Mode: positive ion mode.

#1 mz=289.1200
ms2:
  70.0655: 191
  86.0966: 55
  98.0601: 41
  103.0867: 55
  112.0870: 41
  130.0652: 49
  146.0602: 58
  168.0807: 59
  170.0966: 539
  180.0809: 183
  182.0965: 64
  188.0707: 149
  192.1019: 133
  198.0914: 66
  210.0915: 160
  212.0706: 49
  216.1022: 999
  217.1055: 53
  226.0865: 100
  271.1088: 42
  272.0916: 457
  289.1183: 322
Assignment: Ion C15H17N2O4+, likely [M+H]+ of C15H16N2O4; structure open. Estimated probability 0.94. Elutes at 121 s.
Assigned peaks: m/z 289.1183 precursor; m/z 272.0916 C15H14NO4+ (loss of NH3); m/z 271.1088 C15H15N2O3+ (loss of H2O); m/z 226.0865 C14H12NO2+ (loss of CH5NO2); m/z 216.1022 C13H14NO2+ (loss of C2H3NO2); m/z 212.0706 C13H10NO2+ (loss of C2H7NO2); m/z 210.0915 C14H12NO+ (loss of CH5NO3); m/z 198.0914 C13H12NO+ (loss of C2H5NO3); m/z 192.1019 C11H14NO2+ (loss of C4H3NO2); m/z 188.0707 C11H10NO2+; m/z 182.0965 C13H12N+; m/z 180.0809 C13H10N+; m/z 170.0966 C12H12N+; m/z 168.0807 C12H10N+; m/z 146.0602 C9H8NO+; m/z 130.0652 C9H8N+; m/z 103.0867 C4H11N2O+; m/z 98.0601 C5H8NO+; m/z 86.0966 C5H12N+; m/z 70.0655 C4H8N+
Ranked candidates for C15H16N2O4 [M+H]+: 38% O=C(O)CCC1NC(C(=O)O)Cc2c1[nH]c1ccccc21; 62% other

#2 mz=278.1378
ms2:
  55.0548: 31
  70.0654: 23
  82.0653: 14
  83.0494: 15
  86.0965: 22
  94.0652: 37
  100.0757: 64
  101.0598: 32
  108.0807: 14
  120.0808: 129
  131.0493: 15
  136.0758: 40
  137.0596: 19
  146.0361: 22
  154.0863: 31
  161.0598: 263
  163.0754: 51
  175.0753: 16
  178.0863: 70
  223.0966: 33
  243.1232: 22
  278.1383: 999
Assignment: Ion C15H20NO4+, likely [M+H]+ of C15H19NO4; structure open. Estimated probability 0.72. Elutes at 121 s.
Assigned peaks: m/z 278.1383 precursor; m/z 223.0966 C12H15O4+ (loss of C3H5N); m/z 178.0863 C10H12NO2+; m/z 175.0753 C11H11O2+; m/z 163.0754 C10H11O2+; m/z 161.0598 C10H9O2+; m/z 154.0863 C8H12NO2+; m/z 137.0596 C8H9O2+; m/z 136.0758 C8H10NO+; m/z 131.0493 C9H7O+; m/z 120.0808 C8H10N+; m/z 108.0807 C7H10N+; m/z 101.0598 C5H9O2+; m/z 100.0757 C5H10NO+; m/z 94.0652 C6H8N+; m/z 86.0965 C5H12N+; m/z 83.0494 C5H7O+; m/z 82.0653 C5H8N+; m/z 70.0654 C4H8N+; m/z 55.0548 C4H7+

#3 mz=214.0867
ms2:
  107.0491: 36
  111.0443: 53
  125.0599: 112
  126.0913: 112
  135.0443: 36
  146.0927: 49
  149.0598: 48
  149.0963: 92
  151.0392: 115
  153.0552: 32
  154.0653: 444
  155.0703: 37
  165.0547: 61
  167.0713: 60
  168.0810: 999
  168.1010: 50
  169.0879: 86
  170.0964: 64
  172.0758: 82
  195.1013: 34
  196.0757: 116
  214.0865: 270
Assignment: Ion formula C13H12NO2+; adduct and structure open. Estimated probability 1.00. Elutes at 110 s.
Assigned peaks: m/z 214.0865 precursor; m/z 196.0757 C13H10NO+ (loss of H2O); m/z 172.0758 C11H10NO+ (loss of C2H2O); m/z 170.0964 C12H12N+ (loss of CO2); m/z 168.0810 C12H10N+ (loss of CH2O2); m/z 154.0653 C11H8N+ (loss of C2H4O2); m/z 149.0598 C9H9O2+ (loss of C4H3N); m/z 125.0599 C7H9O2+ (loss of C6H3N); m/z 111.0443 C6H7O2+

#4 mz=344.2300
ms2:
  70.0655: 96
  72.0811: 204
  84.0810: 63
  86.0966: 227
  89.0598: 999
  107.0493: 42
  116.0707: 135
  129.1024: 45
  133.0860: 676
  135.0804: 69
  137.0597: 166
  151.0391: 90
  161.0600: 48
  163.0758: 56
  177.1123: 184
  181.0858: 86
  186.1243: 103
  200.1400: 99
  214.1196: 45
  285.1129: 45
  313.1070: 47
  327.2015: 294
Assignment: Ion formula C14H34NO8+; adduct and structure open. Likely class: Organooxygen compounds. Estimated probability 1.00. Elutes at 110 s.
Assigned peaks: m/z 327.2015 C14H31O8+ (loss of NH3); m/z 181.0858 C10H13O3+; m/z 177.1123 C8H17O4+; m/z 163.0758 C10H11O2+; m/z 161.0600 C10H9O2+; m/z 151.0391 C8H7O3+; m/z 137.0597 C8H9O2+; m/z 135.0804 C9H11O+; m/z 133.0860 C6H13O3+; m/z 107.0493 C7H7O+; m/z 89.0598 C4H9O2+

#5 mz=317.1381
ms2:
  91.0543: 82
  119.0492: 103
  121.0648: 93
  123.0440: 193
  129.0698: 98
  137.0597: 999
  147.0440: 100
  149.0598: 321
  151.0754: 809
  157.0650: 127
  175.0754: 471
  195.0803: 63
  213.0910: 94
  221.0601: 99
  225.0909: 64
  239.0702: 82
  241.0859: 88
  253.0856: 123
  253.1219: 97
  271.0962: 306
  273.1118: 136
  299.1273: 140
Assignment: Ion formula C18H21O5+; adduct and structure open. Estimated probability 1.00. Elutes at 120 s.
Assigned peaks: m/z 299.1273 C18H19O4+ (loss of H2O); m/z 273.1118 C16H17O4+ (loss of C2H4O); m/z 271.0962 C16H15O4+ (loss of C2H6O); m/z 253.1219 C17H17O2+ (loss of CH2O2 + H2O); m/z 253.0856 C16H13O3+ (loss of C2H8O2); m/z 241.0859 C15H13O3+ (loss of C3H8O2); m/z 239.0702 C15H11O3+ (loss of C3H10O2); m/z 225.0909 C15H13O2+ (loss of C3H8O3); m/z 221.0601 C15H9O2+ (loss of C3H12O3); m/z 213.0910 C14H13O2+; m/z 195.0803 C14H11O+; m/z 175.0754 C11H11O2+; m/z 157.0650 C11H9O+; m/z 151.0754 C9H11O2+; m/z 149.0598 C9H9O2+; m/z 147.0440 C9H7O2+; m/z 137.0597 C8H9O2+; m/z 129.0698 C10H9+; m/z 123.0440 C7H7O2+; m/z 121.0648 C8H9O+; m/z 119.0492 C8H7O+; m/z 91.0543 C7H7+

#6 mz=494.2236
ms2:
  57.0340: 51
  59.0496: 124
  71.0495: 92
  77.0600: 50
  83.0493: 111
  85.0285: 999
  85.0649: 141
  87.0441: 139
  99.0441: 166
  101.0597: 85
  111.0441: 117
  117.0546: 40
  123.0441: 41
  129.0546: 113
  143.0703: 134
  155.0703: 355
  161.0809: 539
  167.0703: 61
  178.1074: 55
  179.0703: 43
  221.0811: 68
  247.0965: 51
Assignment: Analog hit: Hexopyranoside, 3,4-dimethoxyphenyl 6-O-(6-deoxy-alpha-L-mannopyranosyl)- | COc1ccc(OC2OC(COC3OC(C)C(O)C(O)C3O)C(O)C(O)C2O)cc1OC | [M+NH4]+ | delta +14.0157 | +CH2. That gives C21H32O12 ([M+NH4]+). The link is tentative. Elutes at 114 s.
Assigned peaks: m/z 247.0965 C14H15O4+; m/z 221.0811 C12H13O4+; m/z 179.0703 C10H11O3+; m/z 178.1074 C7H16NO4+; m/z 167.0703 C9H11O3+; m/z 161.0809 C7H13O4+; m/z 155.0703 C8H11O3+; m/z 143.0703 C7H11O3+; m/z 129.0546 C6H9O3+; m/z 123.0441 C7H7O2+; m/z 117.0546 C5H9O3+; m/z 111.0441 C6H7O2+; m/z 101.0597 C5H9O2+; m/z 99.0441 C5H7O2+; m/z 87.0441 C4H7O2+; m/z 85.0649 C5H9O+; m/z 85.0285 C4H5O2+; m/z 83.0493 C5H7O+; m/z 71.0495 C4H7O+; m/z 59.0496 C3H7O+; m/z 57.0340 C3H5O+

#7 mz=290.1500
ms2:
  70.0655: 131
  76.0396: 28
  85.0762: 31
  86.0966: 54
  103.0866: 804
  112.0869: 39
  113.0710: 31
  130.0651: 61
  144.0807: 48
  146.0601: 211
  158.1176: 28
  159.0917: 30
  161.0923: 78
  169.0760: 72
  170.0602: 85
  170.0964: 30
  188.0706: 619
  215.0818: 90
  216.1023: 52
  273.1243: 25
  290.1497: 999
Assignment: Ion C15H20N3O3+, likely [M+H]+ of C15H19N3O3; structure open. Estimated probability 0.91. Elutes at 116 s.
Assigned peaks: m/z 290.1497 precursor; m/z 216.1023 C13H14NO2+ (loss of C2H6N2O); m/z 215.0818 C12H11N2O2+ (loss of C3H9NO); m/z 188.0706 C11H10NO2+; m/z 170.0602 C11H8NO+; m/z 169.0760 C11H9N2+; m/z 161.0923 C6H13N2O3+; m/z 146.0601 C9H8NO+; m/z 144.0807 C10H10N+; m/z 130.0651 C9H8N+; m/z 112.0869 C5H10N3+; m/z 103.0866 C4H11N2O+; m/z 86.0966 C5H12N+; m/z 70.0655 C4H8N+

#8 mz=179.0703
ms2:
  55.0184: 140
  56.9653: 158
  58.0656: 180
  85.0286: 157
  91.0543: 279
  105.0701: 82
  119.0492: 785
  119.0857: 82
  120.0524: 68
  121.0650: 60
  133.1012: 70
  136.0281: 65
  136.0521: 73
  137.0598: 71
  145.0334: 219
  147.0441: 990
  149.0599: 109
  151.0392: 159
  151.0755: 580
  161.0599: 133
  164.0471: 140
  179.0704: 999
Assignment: Ion formula C10H11O3+; adduct and structure open. May be an in-source fragment. Estimated probability 1.00. Elutes at 116 s.
Assigned peaks: m/z 179.0704 precursor; m/z 164.0471 C9H8O3+•; m/z 161.0599 C10H9O2+ (loss of H2O); m/z 151.0755 C9H11O2+ (loss of CO); m/z 151.0392 C8H7O3+ (loss of C2H4); m/z 149.0599 C9H9O2+ (loss of CH2O); m/z 147.0441 C9H7O2+ (loss of CH4O); m/z 137.0598 C8H9O2+ (loss of C2H2O); m/z 121.0650 C8H9O+ (loss of C2H2O2); m/z 119.0492 C8H7O+ (loss of C2H4O2); m/z 105.0701 C8H9+ (loss of C2H2O3); m/z 91.0543 C7H7+ (loss of C3H4O3); m/z 85.0286 C4H5O2+ (loss of C6H6O); m/z 55.0184 C3H3O+

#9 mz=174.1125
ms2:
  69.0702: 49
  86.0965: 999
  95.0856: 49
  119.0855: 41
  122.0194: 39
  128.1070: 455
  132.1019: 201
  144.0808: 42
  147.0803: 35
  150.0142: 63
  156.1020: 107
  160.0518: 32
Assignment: Level 3: C8H15NO3 | [M+H]+ | N-acetyl-l-leucine or isomer | CC(=O)NC(CC(C)C)C(=O)O The isomer N-Acetyl-D-allo-isoleucine (CCC(C)C(NC(C)=O)C(=O)O) fits about as well. Class: Organic acids and derivatives > Carboxylic acids and derivatives. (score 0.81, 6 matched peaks). Elutes at 118 s.
Assigned peaks: m/z 156.1020 C8H14NO2+ (loss of H2O); m/z 132.1019 C6H14NO2+ (loss of C2H2O); m/z 128.1070 C7H14NO+ (loss of CH2O2); m/z 86.0965 C5H12N+ (loss of C3H4O3)

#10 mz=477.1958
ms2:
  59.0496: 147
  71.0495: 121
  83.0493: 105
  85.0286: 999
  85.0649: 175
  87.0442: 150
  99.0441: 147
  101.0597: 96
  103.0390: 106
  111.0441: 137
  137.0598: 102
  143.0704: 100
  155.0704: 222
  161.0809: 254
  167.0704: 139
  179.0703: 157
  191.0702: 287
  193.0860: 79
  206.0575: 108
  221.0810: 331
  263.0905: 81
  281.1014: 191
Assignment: Ion C21H33O12+, likely [M+H]+ of C21H32O12; structure open. Likely class: Organooxygen compounds. Estimated probability 0.95. Elutes at 117 s.
Assigned peaks: m/z 281.1014 C14H17O6+; m/z 221.0810 C12H13O4+; m/z 206.0575 C11H10O4+•; m/z 193.0860 C11H13O3+; m/z 191.0702 C11H11O3+; m/z 179.0703 C10H11O3+; m/z 167.0704 C9H11O3+; m/z 161.0809 C7H13O4+; m/z 155.0704 C8H11O3+; m/z 143.0704 C7H11O3+; m/z 137.0598 C8H9O2+; m/z 111.0441 C6H7O2+; m/z 103.0390 C4H7O3+; m/z 101.0597 C5H9O2+; m/z 99.0441 C5H7O2+; m/z 87.0442 C4H7O2+; m/z 85.0649 C5H9O+; m/z 85.0286 C4H5O2+; m/z 83.0493 C5H7O+; m/z 71.0495 C4H7O+; m/z 59.0496 C3H7O+

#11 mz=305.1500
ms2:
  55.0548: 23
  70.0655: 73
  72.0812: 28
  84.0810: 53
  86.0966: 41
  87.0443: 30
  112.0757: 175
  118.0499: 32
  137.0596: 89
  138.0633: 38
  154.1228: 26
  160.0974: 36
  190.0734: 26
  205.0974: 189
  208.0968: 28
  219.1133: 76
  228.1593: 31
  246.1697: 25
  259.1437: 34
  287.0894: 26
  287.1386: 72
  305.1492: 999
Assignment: Ion C16H21N2O4+, likely [M+H]+ of C16H20N2O4; structure open. Estimated probability 0.80. Elutes at 114 s.
Assigned peaks: m/z 305.1492 precursor; m/z 287.1386 C16H19N2O3+ (loss of H2O); m/z 259.1437 C15H19N2O2+ (loss of CH2O2); m/z 219.1133 C12H15N2O2+ (loss of C4H6O2); m/z 208.0968 C11H14NO3+ (loss of C5H7NO); m/z 205.0974 C11H13N2O2+; m/z 190.0734 C10H10N2O2+•; m/z 160.0974 C7H14NO3+; m/z 154.1228 C9H16NO+; m/z 137.0596 C8H9O2+; m/z 118.0499 C4H8NO3+; m/z 112.0757 C6H10NO+; m/z 87.0443 C4H7O2+; m/z 86.0966 C5H12N+; m/z 84.0810 C5H10N+; m/z 72.0812 C4H10N+; m/z 70.0655 C4H8N+; m/z 55.0548 C4H7+

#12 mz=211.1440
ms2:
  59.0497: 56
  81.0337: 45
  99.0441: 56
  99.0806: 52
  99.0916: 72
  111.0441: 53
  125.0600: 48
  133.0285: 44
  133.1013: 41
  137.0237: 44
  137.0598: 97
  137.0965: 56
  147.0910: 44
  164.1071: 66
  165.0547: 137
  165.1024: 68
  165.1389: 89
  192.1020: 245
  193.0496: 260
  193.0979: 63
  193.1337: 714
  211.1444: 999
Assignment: Ion formula C11H19N2O2+; adduct and structure open. Estimated probability 0.94. Elutes at 106 s.
Assigned peaks: m/z 211.1444 precursor; m/z 193.1337 C11H17N2O+ (loss of H2O); m/z 165.1389 C10H17N2+ (loss of CH2O2); m/z 165.1024 C9H13N2O+ (loss of C2H6O); m/z 164.1071 C10H14NO+ (loss of CH5NO); m/z 147.0910 C9H11N2+ (loss of C2H8O2); m/z 137.0965 C9H13O+ (loss of C2H6N2O); m/z 137.0598 C8H9O2+ (loss of C3H10N2); m/z 133.1013 C10H13+ (loss of CH6N2O2); m/z 125.0600 C7H9O2+ (loss of C4H10N2); m/z 111.0441 C6H7O2+; m/z 99.0916 C5H11N2+; m/z 99.0806 C6H11O+; m/z 99.0441 C5H7O2+; m/z 81.0337 C5H5O+; m/z 59.0497 C3H7O+

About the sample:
Sample origin: Homo sapiens
Acquired on: Q Exactive
Sample metadata: method: C18 positive ESI, Q Exactive; clinical group: healthy; material: feces; extract: ethanol-water (9:1)
Study: Amerindians UrbanizationGradient
